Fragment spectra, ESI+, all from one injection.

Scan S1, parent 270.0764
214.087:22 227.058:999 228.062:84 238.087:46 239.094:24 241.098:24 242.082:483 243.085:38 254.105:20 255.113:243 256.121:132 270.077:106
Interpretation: C15H12NO4+; most likely C15H11NO4 as [M+H]+. No structure assigned. Retention 751 s.
Peaks: m/z 227.058 C13H9NO3+• | m/z 242.082 C14H12NO3+ (CO lost) | m/z 270.077 precursor
Candidates for C15H11NO4 [M+H]+, with the chance of each: 2-methoxy-5-methyl-10H-acridine-1,4,9-trione, COC1=CC(=O)c2[nH]c3c(C)cccc3c(=O)c2C1=O (15%) | something else (85%)

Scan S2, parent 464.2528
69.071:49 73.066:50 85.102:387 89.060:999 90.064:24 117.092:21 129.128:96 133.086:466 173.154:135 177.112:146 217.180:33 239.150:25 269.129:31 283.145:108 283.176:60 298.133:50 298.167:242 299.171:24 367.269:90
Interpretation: Ion formula C18H42NO10S+; adduct and structure open. Likely class: Organic sulfuric acids and derivatives. Retention 864 s.
Peaks: m/z 69.071 C5H9+ | m/z 73.066 C4H9O+ | m/z 85.102 C6H13+ | m/z 89.060 C4H9O2+ | m/z 129.128 C8H17O+ | m/z 133.086 C6H13O3+ | m/z 173.154 C10H21O2+ | m/z 177.112 C8H17O4+ | m/z 283.176 C12H27O7+ | m/z 298.167 C15H24NO5+

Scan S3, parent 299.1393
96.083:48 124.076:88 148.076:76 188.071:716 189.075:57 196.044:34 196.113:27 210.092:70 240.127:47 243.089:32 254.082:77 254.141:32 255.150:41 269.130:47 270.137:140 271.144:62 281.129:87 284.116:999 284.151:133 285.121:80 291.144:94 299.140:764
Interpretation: Ion formula C17H19N2O3+; adduct and structure open. Retention 900 s.
Peaks: m/z 124.076 C7H10NO+ | m/z 148.076 C9H10NO+ | m/z 188.071 C11H10NO2+ | m/z 210.092 C14H12NO+ (C3H7NO2 lost) | m/z 254.082 C15H12NO3+ (C2H7N lost) | m/z 255.150 C16H19N2O+ (CO2 lost) | m/z 269.130 C16H17N2O2+ (CH2O lost) | m/z 270.137 C16H18N2O2+• | m/z 284.116 C16H16N2O3+• | m/z 299.140 precursor

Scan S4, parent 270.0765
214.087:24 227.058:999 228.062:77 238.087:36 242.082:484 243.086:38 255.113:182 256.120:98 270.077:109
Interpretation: C15H12NO4+; most likely C15H11NO4 as [M+H]+. No structure assigned. Retention 794 s.
Peaks: m/z 227.058 C13H9NO3+• | m/z 242.082 C14H12NO3+ (CO lost) | m/z 270.077 precursor
Candidates for C15H11NO4 [M+H]+, with the chance of each: 2-methoxy-5-methyl-10H-acridine-1,4,9-trione, COC1=CC(=O)c2[nH]c3c(C)cccc3c(=O)c2C1=O (15%) | something else (85%)

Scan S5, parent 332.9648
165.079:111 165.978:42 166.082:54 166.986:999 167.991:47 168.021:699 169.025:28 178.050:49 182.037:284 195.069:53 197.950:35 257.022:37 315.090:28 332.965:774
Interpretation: No annotation. Retention 884 s.

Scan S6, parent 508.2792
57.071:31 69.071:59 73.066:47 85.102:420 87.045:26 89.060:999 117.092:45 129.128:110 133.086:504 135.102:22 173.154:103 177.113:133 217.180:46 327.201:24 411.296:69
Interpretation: C20H46NO11S+; most likely C20H42O11S as [M+NH4]+. No structure assigned. Likely class: Organic sulfuric acids and derivatives. Retention 885 s.
Peaks: m/z 69.071 C5H9+ | m/z 73.066 C4H9O+ | m/z 85.102 C6H13+ | m/z 89.060 C4H9O2+ | m/z 117.092 C6H13O2+ | m/z 129.128 C8H17O+ | m/z 133.086 C6H13O3+ | m/z 173.154 C10H21O2+ | m/z 177.113 C8H17O4+ | m/z 217.180 C12H25O3+
Candidates for C20H42O11S [M+NH4]+, with the chance of each: CCCCCCOCCOCCOCCOCCOCCOCCOCCOS(=O)(=O)O (in silico) (17%) | something else (83%)

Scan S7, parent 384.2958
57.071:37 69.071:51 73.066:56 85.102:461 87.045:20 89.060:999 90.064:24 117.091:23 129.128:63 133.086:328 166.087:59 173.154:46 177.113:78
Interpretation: C18H42NO7+; most likely C18H38O7 as [M+NH4]+. No structure assigned. Likely class: Organooxygen compounds. Retention 874 s.
Peaks: m/z 69.071 C5H9+ | m/z 73.066 C4H9O+ | m/z 85.102 C6H13+ | m/z 89.060 C4H9O2+ | m/z 129.128 C8H17O+ | m/z 133.086 C6H13O3+ | m/z 166.087 C9H12NO2+ | m/z 173.154 C10H21O2+ | m/z 177.113 C8H17O4+
Candidates for C18H38O7 [M+NH4]+, with the chance of each: CCCCCCOCCOCCOCCOCCOCCOCCO (16%) | CCC(C)CCOCCOCCOCCOCCOCCOCCO (10%) | CC(C)CCCOCCOCCOCCOCCOCCOCCO (in silico) (4%) | something else (70%)

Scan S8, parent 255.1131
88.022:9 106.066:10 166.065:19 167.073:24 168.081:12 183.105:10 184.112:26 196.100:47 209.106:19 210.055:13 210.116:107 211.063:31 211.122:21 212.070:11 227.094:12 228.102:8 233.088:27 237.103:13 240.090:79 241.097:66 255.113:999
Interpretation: Ion formula C15H15N2O2+; adduct and structure open. Retention 853 s.
Peaks: m/z 106.066 C7H8N+ | m/z 166.065 C12H8N+ (C3H7NO2 lost) | m/z 167.073 C12H9N+• | m/z 168.081 C12H10N+ (C3H5NO2 lost) | m/z 184.112 C13H14N+ (C2HNO2 lost) | m/z 196.100 C13H12N2+• | m/z 210.055 C13H8NO2+ (C2H7N lost) | m/z 210.116 C14H14N2+• | m/z 211.063 C13H9NO2+• | m/z 227.094 C14H13NO2+• | m/z 228.102 C14H14NO2+ (HCN lost) | m/z 237.103 C15H13N2O+ (H2O lost) | m/z 240.090 C14H12N2O2+• | m/z 255.113 precursor
Candidates for C15H14N2O2 [M+H]+, with the chance of each: C[N+](C)=C1C=CC(=Nc2ccc(C(=O)[O-])cc2)C=C1 (in silico) (9%) | C[N+](C)=C1C=CC(=Nc2cccc(C(=O)[O-])c2)C=C1 (in silico) (5%) | something else (86%)

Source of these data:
Source given for the study: environmental samples
This injection: method: hydroxyl derivatization
Project: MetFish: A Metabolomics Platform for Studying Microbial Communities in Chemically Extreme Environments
